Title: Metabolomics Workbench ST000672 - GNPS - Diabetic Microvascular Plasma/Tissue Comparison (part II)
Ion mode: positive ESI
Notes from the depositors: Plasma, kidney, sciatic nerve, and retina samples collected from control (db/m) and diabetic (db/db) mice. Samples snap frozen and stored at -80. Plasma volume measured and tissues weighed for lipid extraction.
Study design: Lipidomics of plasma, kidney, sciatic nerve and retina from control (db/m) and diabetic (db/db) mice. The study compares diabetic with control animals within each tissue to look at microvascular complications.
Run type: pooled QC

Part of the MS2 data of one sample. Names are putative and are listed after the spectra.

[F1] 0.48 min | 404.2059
{"mz": [69.036, 77.040, 85.031, 91.055, 93.070, 105.070, 111.042, 119.052, 121.065, 129.056, 147.065, 200.960, 265.099, 267.125, 281.104, 284.108, 295.227, 369.185, 369.268, 387.182, 387.925, 404.210], "h": [2, 1, 2, 2, 3, 30, 1, 3, 18, 4, 3, 1, 3, 12, 2, 2, 2, 6, 3, 100, 2, 26], "ion": ["", "", "", "", "", "C8H9+", "", "", "C8H9O+", "", "", "", "", "C14H19O5+", "", "", "", "", "", "C22H27O6+ (NH3 lost)", "", "precursor"]}
[F2] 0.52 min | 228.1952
{"mz": [55.056, 67.057, 69.071, 77.042, 81.071, 83.089, 85.067, 91.055, 93.070, 95.086, 105.033, 109.101, 115.054, 117.073, 119.086, 121.098, 123.080, 123.117, 127.084, 129.090, 133.099, 135.114, 137.095, 147.118, 149.057, 151.111, 151.150, 155.109, 169.959, 175.147, 186.077, 193.157, 210.188, 211.128, 211.170, 228.195], "h": [8, 11, 3, 4, 13, 5, 3, 9, 9, 24, 3, 10, 5, 5, 75, 2, 3, 4, 3, 2, 7, 4, 4, 3, 4, 4, 6, 5, 6, 33, 3, 19, 5, 7, 21, 100], "ion": ["", "", "C5H9+", "", "C6H9+", "", "", "C7H7+", "C7H9+", "C7H11+", "", "C8H13+", "", "", "C9H11+", "", "C8H11O+", "C9H15+", "", "", "", "", "", "", "", "C10H15O+ (C3H11NO lost)", "", "", "", "", "", "", "", "", "C13H23O2+ (NH3 lost)", "precursor"]}
[F3] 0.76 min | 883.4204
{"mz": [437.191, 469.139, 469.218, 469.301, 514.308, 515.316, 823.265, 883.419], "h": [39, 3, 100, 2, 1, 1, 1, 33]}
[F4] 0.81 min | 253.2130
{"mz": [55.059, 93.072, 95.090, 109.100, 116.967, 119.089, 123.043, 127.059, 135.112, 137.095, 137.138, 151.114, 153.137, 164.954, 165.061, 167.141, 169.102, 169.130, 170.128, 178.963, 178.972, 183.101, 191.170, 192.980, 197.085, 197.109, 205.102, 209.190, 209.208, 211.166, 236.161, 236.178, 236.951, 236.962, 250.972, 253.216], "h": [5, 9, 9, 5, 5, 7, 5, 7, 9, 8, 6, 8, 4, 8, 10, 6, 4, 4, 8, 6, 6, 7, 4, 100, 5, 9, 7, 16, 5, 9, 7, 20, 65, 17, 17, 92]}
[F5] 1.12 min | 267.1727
{"mz": [80.975, 98.985, 133.072, 155.047, 178.968, 184.181, 211.107, 250.969, 267.173], "h": [7, 100, 2, 26, 1, 2, 20, 2, 60], "ion": ["", "H4O4P+", "", "C4H12O4P+", "", "", "", "", "precursor"]}

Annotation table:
F1 (404.2059): C22H30NO6+; most likely C22H26O6 as [M+NH4]+. No structure assigned.
Ranked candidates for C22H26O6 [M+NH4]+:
Cc1ccc(C2OC3COC(c4ccc(C)cc4)OC3C(C(O)CO)O2)cc1 (0.47)
Cc1cccc(C2OC3COC(c4cccc(C)c4)OC3C(C(O)CO)O2)c1 (0.06)
Cc1ccccc1C1OC2COC(c3ccccc3C)OC2C(C(O)CO)O1 (0.05)
Cc1ccc(C2OCC(C3OC(c4ccc(C)cc4)OC3C(O)CO)O2)cc1 (0.04)
none of these (0.38)
F2 (228.1952): Composition C13H26NO2+; not identified further.
F3 (883.4204): Not annotated.
F4 (253.2130): No confident match or formula.
F5 (267.1727): Tributyl phosphate, CCCCOP(=O)(OCCCC)OCCCC; C12H27O4P, [M+H]+. No standard was run. Class: Organic phosphoric acids and derivatives.
Ranked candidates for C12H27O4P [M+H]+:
Tributyl phosphate, CCCCOP(=O)(OCCCC)OCCCC (0.92)
none of these (0.08)
